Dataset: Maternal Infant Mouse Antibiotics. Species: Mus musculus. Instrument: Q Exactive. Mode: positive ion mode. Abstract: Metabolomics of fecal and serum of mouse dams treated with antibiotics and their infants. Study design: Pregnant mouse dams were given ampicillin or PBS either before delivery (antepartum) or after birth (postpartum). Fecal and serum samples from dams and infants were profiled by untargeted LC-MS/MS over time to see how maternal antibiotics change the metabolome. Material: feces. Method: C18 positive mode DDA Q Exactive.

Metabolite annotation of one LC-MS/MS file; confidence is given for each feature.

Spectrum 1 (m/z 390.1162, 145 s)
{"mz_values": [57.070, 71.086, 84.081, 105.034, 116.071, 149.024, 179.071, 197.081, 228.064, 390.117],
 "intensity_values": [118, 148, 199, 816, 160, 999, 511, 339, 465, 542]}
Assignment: Ion C17H21NNaO8+, likely [M+Na]+ of C17H21NO8; structure open. Likely class: Indoles and derivatives. Another ion of the same compound would help confirm this.
Peak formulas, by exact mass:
- 57.070 = C4H9+
- 71.086 = C5H11+
- 84.081 = C5H10N+
- 105.034 = C7H5O+
- 116.071 = C5H10NO2+
- 149.024 = C8H5O3+
- 179.071 = C10H11O3+
- 197.081 = C10H13O4+
- 228.064 = C11H11NNaO3+
- 390.117 = C17H21NNaO8+ precursor

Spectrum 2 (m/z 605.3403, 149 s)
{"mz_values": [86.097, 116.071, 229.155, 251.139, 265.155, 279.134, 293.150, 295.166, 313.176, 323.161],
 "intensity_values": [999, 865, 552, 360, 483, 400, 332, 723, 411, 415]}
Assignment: Ion C27H49N4O11+, likely [M+H]+ of C27H48N4O11; structure open. Likely class: Carboxylic acids and derivatives.
Peak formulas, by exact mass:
- 86.097 = C5H12N+
- 116.071 = C5H10NO2+
- 229.155 = C11H21N2O3+
- 251.139 = C13H19N2O3+
- 265.155 = C14H21N2O3+
- 279.134 = C14H19N2O4+
- 293.150 = C15H21N2O4+
- 295.166 = C15H23N2O4+
- 313.176 = C15H25N2O5+
- 323.161 = C16H23N2O5+

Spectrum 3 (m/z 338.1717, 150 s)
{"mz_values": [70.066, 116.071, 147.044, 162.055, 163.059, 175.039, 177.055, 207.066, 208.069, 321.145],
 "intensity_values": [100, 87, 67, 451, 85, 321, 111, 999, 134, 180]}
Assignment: The ion is C16H24N3O5+.
Peak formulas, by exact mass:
- 70.066 = C4H8N+
- 116.071 = C5H10NO2+
- 147.044 = C9H7O2+
- 162.055 = C9H8NO2+
- 175.039 = C10H7O3+
- 177.055 = C10H9O3+
- 207.066 = C11H11O4+
- 321.145 = C16H21N2O5+ (NH3 lost)

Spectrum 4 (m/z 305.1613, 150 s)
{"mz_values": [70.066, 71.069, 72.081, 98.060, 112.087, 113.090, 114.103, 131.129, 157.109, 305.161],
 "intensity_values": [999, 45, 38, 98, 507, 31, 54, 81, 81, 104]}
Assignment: Tentative composition C15H21N4O3+.
Peak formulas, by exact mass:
- 70.066 = C4H8N+
- 98.060 = C5H8NO+
- 112.087 = C5H10N3+
- 114.103 = C5H12N3+
- 131.129 = C5H15N4+
- 157.109 = C6H13N4O+
- 305.161 = C15H21N4O3+ precursor
Ranked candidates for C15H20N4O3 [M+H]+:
- COc1cc(C=CC(=O)NC2CCCN2C(=N)N)ccc1O (in silico), p=0.13
- other, p=0.87

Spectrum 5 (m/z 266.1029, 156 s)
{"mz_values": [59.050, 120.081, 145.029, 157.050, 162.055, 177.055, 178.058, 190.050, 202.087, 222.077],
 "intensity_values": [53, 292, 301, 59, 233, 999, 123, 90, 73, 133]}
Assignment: Ion C13H16NO5+, likely [M+H]+ of C13H15NO5; structure open.
Peak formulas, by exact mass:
- 59.050 = C3H7O+
- 120.081 = C8H10N+
- 145.029 = C9H5O2+
- 157.050 = C7H9O4+
- 162.055 = C9H8NO2+
- 177.055 = C10H9O3+ (C3H7NO2 lost)
- 190.050 = C10H8NO3+ (C3H8O2 lost)
- 202.087 = C12H12NO2+ (CH2O2 + H2O lost)
- 222.077 = C11H12NO4+ (C2H4O lost)

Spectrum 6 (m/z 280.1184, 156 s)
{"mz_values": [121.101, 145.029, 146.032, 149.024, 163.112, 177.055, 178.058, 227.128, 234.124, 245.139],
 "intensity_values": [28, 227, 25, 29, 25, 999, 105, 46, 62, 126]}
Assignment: The ion is C14H18NO5+.
Peak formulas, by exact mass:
- 145.029 = C9H5O2+
- 177.055 = C10H9O3+

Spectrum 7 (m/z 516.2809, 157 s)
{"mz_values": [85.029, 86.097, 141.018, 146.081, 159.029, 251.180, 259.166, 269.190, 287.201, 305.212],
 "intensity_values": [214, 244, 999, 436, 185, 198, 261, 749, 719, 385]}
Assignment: The ion is C25H42NO10+.
Peak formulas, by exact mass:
- 85.029 = C4H5O2+
- 141.018 = C6H5O4+
- 159.029 = C6H7O5+
- 251.180 = C19H23+
- 269.190 = C19H25O+
- 287.201 = C19H27O2+
- 305.212 = C19H29O3+

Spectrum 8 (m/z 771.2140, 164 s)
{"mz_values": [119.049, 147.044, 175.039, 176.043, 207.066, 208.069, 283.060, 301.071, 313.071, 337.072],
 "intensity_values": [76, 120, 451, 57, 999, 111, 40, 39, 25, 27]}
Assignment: The ion is C37H39O18+. Likely class: Flavonoids.
Peak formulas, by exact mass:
- 119.049 = C8H7O+
- 147.044 = C9H7O2+
- 175.039 = C10H7O3+
- 207.066 = C11H11O4+
- 283.060 = C16H11O5+

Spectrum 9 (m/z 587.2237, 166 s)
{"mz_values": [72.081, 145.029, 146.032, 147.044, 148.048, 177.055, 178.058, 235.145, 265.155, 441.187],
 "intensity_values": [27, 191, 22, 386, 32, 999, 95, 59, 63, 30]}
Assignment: Ion C29H35N2O11+, likely [M+H]+ of C29H34N2O11; structure open.
Peak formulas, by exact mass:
- 145.029 = C9H5O2+
- 147.044 = C9H7O2+
- 177.055 = C10H9O3+
- 235.145 = C13H19N2O2+
- 265.155 = C14H21N2O3+

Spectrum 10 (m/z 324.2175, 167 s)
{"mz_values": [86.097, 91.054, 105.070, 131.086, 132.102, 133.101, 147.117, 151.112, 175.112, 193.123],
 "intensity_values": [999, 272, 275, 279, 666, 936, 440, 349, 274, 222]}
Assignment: The ion is C18H30NO4+. Likely class: Carboxylic acids and derivatives.
Peak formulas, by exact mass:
- 86.097 = C5H12N+
- 91.054 = C7H7+
- 105.070 = C8H9+
- 131.086 = C10H11+
- 132.102 = C6H14NO2+
- 133.101 = C10H13+
- 147.117 = C11H15+
- 151.112 = C10H15O+
- 175.112 = C12H15O+
- 193.123 = C12H17O2+

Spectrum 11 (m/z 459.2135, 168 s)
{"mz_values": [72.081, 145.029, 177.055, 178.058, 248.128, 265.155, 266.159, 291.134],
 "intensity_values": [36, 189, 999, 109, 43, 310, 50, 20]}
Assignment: Tentative composition C24H31N2O7+.
Peak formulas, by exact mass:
- 145.029 = C9H5O2+
- 177.055 = C10H9O3+
- 248.128 = C14H18NO3+
- 265.155 = C14H21N2O3+

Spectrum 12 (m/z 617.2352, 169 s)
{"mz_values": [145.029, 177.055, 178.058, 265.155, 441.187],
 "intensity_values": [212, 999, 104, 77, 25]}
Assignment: The ion is C30H37N2O12+.
Peak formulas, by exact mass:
- 145.029 = C9H5O2+
- 177.055 = C10H9O3+
- 265.155 = C14H21N2O3+

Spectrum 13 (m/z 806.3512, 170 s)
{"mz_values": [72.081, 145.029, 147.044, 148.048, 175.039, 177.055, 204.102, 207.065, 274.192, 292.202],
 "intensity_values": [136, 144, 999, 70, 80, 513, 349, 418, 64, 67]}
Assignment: The ion is C42H52N3O13+.
Peak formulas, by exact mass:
- 72.081 = C4H10N+
- 145.029 = C9H5O2+
- 147.044 = C9H7O2+
- 175.039 = C10H7O3+
- 177.055 = C10H9O3+
- 204.102 = C12H14NO2+
- 207.065 = C11H11O4+
- 274.192 = C16H24N3O+
- 292.202 = C16H26N3O2+

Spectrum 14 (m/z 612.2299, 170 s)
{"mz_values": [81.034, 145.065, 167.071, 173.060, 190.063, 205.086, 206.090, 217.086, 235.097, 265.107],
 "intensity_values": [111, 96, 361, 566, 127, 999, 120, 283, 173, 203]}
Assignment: Ion C28H38NO14+, likely [M+NH4]+ of C28H34O14; structure open. Likely class: Lignan glycosides.
Peak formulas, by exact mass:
- 81.034 = C5H5O+
- 145.065 = C10H9O+
- 167.071 = C9H11O3+
- 173.060 = C11H9O2+
- 190.063 = C11H10O3+•
- 205.086 = C12H13O3+
- 217.086 = C13H13O3+
- 235.097 = C13H15O4+
- 265.107 = C14H17O5+
Ranked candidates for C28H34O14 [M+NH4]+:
- COc1cc(C2OCC3C(c4cc(OC)c(OC5OC(C(=O)O)C(O)C(O)C5O)c(OC)c4)OCC23)cc(OC)c1O (in silico), p=0.10
- other, p=0.90

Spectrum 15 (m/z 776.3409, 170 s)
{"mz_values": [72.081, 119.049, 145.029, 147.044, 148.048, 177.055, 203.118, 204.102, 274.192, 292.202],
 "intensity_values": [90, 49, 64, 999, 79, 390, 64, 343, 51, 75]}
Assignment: The ion is C41H50N3O12+.
Peak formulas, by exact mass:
- 72.081 = C4H10N+
- 119.049 = C8H7O+
- 145.029 = C9H5O2+
- 147.044 = C9H7O2+
- 177.055 = C10H9O3+
- 203.118 = C12H15N2O+
- 204.102 = C12H14NO2+
- 274.192 = C16H24N3O+
- 292.202 = C16H26N3O2+

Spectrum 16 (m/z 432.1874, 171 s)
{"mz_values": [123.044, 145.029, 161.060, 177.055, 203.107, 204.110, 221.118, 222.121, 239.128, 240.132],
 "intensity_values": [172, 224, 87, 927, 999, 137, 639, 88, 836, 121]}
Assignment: Ion C19H30NO10+, likely [M+NH4]+ of C19H26O10; structure open.
Peak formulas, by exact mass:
- 123.044 = C7H7O2+
- 145.029 = C9H5O2+
- 161.060 = C10H9O2+
- 177.055 = C10H9O3+
- 203.107 = C13H15O2+
- 221.118 = C13H17O3+
- 239.128 = C13H19O4+

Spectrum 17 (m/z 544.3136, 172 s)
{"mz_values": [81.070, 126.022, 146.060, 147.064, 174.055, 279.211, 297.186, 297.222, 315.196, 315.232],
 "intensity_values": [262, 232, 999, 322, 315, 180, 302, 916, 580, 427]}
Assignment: The ion is C27H46NO10+. Likely class: Steroids and steroid derivatives.
Peak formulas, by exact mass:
- 81.070 = C6H9+
- 174.055 = C10H8NO2+
- 279.211 = C21H27+
- 297.186 = C20H25O2+
- 297.222 = C21H29O+
- 315.232 = C21H31O2+

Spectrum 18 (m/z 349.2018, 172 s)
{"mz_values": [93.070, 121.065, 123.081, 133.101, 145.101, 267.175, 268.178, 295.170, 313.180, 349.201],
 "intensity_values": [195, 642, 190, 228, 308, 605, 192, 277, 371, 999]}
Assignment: The ion is best explained as C20H29O5+.
Peak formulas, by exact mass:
- 93.070 = C7H9+
- 121.065 = C8H9O+
- 123.081 = C8H11O+
- 133.101 = C10H13+
- 145.101 = C11H13+
- 267.175 = C19H23O+ (CH6O4 lost)
- 295.170 = C20H23O2+ (3 H2O lost)
- 313.180 = C20H25O3+ (2 H2O lost)
- 349.201 = C20H29O5+ precursor

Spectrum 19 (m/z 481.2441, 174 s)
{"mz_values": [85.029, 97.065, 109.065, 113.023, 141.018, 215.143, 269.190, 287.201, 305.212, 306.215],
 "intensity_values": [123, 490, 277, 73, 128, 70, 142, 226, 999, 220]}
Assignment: Ion C25H37O9+, likely [M+H]+ of C25H36O9; structure open. Likely class: Steroids and steroid derivatives.
Peak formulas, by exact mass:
- 85.029 = C4H5O2+
- 97.065 = C6H9O+
- 109.065 = C7H9O+
- 113.023 = C5H5O3+
- 141.018 = C6H5O4+
- 215.143 = C15H19O+
- 269.190 = C19H25O+
- 287.201 = C19H27O2+
- 305.212 = C19H29O3+

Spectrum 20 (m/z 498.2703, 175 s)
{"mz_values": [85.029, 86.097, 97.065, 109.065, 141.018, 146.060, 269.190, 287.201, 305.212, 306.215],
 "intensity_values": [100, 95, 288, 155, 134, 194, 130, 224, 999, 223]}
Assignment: Ion C25H40NO9+, likely [M+NH4]+ of C25H36O9; structure open. Likely class: Steroids and steroid derivatives.
Peak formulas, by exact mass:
- 85.029 = C4H5O2+
- 97.065 = C6H9O+
- 109.065 = C7H9O+
- 141.018 = C6H5O4+
- 269.190 = C19H25O+
- 287.201 = C19H27O2+
- 305.212 = C19H29O3+

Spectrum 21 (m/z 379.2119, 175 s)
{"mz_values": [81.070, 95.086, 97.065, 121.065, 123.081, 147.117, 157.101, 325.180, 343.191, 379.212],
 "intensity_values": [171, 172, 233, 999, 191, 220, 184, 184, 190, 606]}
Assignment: Ion C21H31O6+, likely [M+H]+ of C21H30O6; structure open. Likely class: Steroids and steroid derivatives.
Peak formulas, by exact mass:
- 81.070 = C6H9+
- 95.086 = C7H11+
- 97.065 = C6H9O+
- 121.065 = C8H9O+
- 123.081 = C8H11O+
- 147.117 = C11H15+
- 157.101 = C12H13+
- 325.180 = C21H25O3+ (3 H2O lost)
- 343.191 = C21H27O4+ (2 H2O lost)
- 379.212 = C21H31O6+ precursor
Ranked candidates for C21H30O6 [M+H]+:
- CC12CCC(=O)C=C1CCC1C2C(O)CC2(C)C1CCC2(O)C(=O)C(O)O, p=0.14
- 18-hydroxycortisol, CC12CCC(=O)C=C1CCC1C2C(O)CC2(CO)C1CCC2(O)C(=O)CO, p=0.08
- CC12CCC(=O)C=C1CC(O)C1C2C(O)CC2(C)C1CCC2(O)C(=O)CO, p=0.05
- CC12CCC(=O)C=C1CCC1C2C(O)CC23COC(O)(CO)C2(O)CCC13, p=0.05
- CC12CCC(=O)C=C1CCC1C2C(O)CC2(C)C(O)(C(=O)CO)CCC12O, p=0.04
- other, p=0.64

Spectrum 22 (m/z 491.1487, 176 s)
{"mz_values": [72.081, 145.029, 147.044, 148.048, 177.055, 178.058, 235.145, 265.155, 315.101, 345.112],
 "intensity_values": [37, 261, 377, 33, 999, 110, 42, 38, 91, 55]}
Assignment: Ion C23H27N2O8S+, likely [M+H]+ of C23H26N2O8S; structure open. Likely class: Cinnamic acids and derivatives.
Peak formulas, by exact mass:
- 145.029 = C9H5O2+
- 147.044 = C9H7O2+
- 177.055 = C10H9O3+
- 235.145 = C13H19N2O2+
Ranked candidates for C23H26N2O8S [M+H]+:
- COc1cc(C=CC(=O)NCCCCNC(=O)C=Cc2ccc(OS(=O)(=O)O)cc2)ccc1O (in silico), p=0.17
- COc1cc(C=CC(=O)N(CCCCN)C(=O)C=Cc2ccc(OS(=O)(=O)O)cc2)ccc1O (in silico), p=0.03
- other, p=0.80

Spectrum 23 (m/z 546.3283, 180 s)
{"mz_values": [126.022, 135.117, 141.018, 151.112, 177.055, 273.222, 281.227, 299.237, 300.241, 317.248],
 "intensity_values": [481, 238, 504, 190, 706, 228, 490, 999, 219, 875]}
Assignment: Ion C27H48NO10+, likely [M+NH4]+ of C27H44O10; structure open. Likely class: Steroids and steroid derivatives.
Peak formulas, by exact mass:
- 135.117 = C10H15+
- 141.018 = C6H5O4+
- 151.112 = C10H15O+
- 177.055 = C10H9O3+
- 273.222 = C19H29O+
- 281.227 = C21H29+
- 299.237 = C21H31O+
- 317.248 = C21H33O2+

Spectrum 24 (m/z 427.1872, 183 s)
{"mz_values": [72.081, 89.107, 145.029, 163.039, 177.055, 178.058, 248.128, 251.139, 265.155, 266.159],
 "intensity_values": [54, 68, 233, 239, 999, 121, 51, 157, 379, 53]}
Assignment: Ion C23H27N2O6+, likely [M+H]+ of C23H26N2O6; structure open. Likely class: Phenols.
Peak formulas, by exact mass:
- 72.081 = C4H10N+
- 89.107 = C4H13N2+
- 145.029 = C9H5O2+
- 163.039 = C9H7O3+
- 177.055 = C10H9O3+
- 248.128 = C14H18NO3+
- 251.139 = C13H19N2O3+
- 265.155 = C14H21N2O3+
Ranked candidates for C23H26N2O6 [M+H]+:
- COc1cc(C=CC(=O)NCCCCNC(=O)C=Cc2ccc(O)c(O)c2)ccc1O (in silico), p=0.20
- other, p=0.80

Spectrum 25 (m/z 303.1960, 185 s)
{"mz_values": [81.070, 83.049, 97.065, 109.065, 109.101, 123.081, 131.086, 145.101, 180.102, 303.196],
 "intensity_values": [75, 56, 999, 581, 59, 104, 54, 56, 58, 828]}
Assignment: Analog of Androstadienoned (CC12C=CCC1C1CCC3=CC(=O)CCC3(C)C1CC2); mass difference +31.9898, +O2. (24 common, 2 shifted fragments) That gives C19H26O3 ([M+H]+). The formula is firmer than the structure.
Peak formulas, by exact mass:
- 81.070 = C6H9+
- 83.049 = C5H7O+
- 97.065 = C6H9O+
- 109.065 = C7H9O+
- 109.101 = C8H13+
- 123.081 = C8H11O+
- 131.086 = C10H11+
- 145.101 = C11H13+
- 303.196 = C19H27O3+ precursor

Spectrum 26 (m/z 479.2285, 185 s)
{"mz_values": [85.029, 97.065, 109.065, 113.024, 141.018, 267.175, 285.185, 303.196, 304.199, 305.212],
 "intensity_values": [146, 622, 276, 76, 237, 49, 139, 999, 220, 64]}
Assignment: Ion C25H35O9+, likely [M+H]+ of C25H34O9; structure open. Likely class: Steroids and steroid derivatives.
Peak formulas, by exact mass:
- 85.029 = C4H5O2+
- 97.065 = C6H9O+
- 109.065 = C7H9O+
- 113.024 = C5H5O3+
- 141.018 = C6H5O4+
- 267.175 = C19H23O+
- 285.185 = C19H25O2+
- 303.196 = C19H27O3+
- 305.212 = C19H29O3+
Ranked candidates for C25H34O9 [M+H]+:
- 4-Hadg, CC12CCC3C(CCC4=C(OC5OC(C(=O)O)C(O)C(O)C5O)C(=O)CCC43C)C1CCC2=O, p=0.07
- CC12CCC(=O)C=C1CCC1C2CCC2(C)C(OC3OC(C(=O)O)C(O)C(O)C3O)C(=O)CC12 (in silico), p=0.03
- other, p=0.90

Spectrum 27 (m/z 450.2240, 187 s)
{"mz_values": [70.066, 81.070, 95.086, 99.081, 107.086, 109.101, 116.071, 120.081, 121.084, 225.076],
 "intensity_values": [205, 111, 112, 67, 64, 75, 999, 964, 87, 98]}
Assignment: Ion C22H32N3O7+, likely [M+H]+ of C22H31N3O7; structure open.
Peak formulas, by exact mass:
- 70.066 = C4H8N+
- 81.070 = C6H9+
- 95.086 = C7H11+
- 99.081 = C6H11O+
- 107.086 = C8H11+
- 109.101 = C8H13+
- 116.071 = C5H10NO2+
- 120.081 = C8H10N+
- 225.076 = C11H13O5+

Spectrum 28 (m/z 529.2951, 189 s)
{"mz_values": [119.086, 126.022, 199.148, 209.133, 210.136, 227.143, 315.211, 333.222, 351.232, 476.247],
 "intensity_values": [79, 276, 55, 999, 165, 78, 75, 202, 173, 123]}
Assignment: Ion C26H45N2O7S+, likely [M+NH4]+ of C26H41NO7S; structure open. Likely class: Steroids and steroid derivatives.
Peak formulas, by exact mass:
- 119.086 = C9H11+
- 126.022 = C2H8NO3S+
- 199.148 = C15H19+
- 227.143 = C16H19O+
- 476.247 = C26H38NO5S+ (2 H2O + NH3 lost)

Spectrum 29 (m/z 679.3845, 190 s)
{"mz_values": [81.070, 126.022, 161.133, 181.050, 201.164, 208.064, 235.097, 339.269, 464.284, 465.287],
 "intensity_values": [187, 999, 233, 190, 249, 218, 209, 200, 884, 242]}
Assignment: Ion C32H59N2O11S+, likely [M+NH4]+ of C32H55NO11S; structure open. Likely class: Steroids and steroid derivatives.
Peak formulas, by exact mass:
- 81.070 = C6H9+
- 126.022 = C2H8NO3S+
- 161.133 = C12H17+
- 181.050 = C9H9O4+
- 201.164 = C15H21+
- 208.064 = C7H14NO4S+
- 235.097 = C13H15O4+
- 339.269 = C24H35O+
Ranked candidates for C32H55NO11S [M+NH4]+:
- CC(CCC(=O)NCCS(=O)(=O)O)C1CCC2C3C(O)CC4CC(OC5OC(CO)C(O)C(O)C5O)CCC4(C)C3CCC12C (in silico), p=0.09
- CC(CCC(=O)NCCS(=O)(=O)O)C1CCC2C3C(OC4OC(CO)C(O)C(O)C4O)CC4CC(O)CCC4(C)C3CCC12C (in silico), p=0.03
- other, p=0.88

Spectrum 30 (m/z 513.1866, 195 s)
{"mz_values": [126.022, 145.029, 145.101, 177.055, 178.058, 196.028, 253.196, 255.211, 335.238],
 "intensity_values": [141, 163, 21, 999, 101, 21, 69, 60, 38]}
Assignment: No confident match or formula.
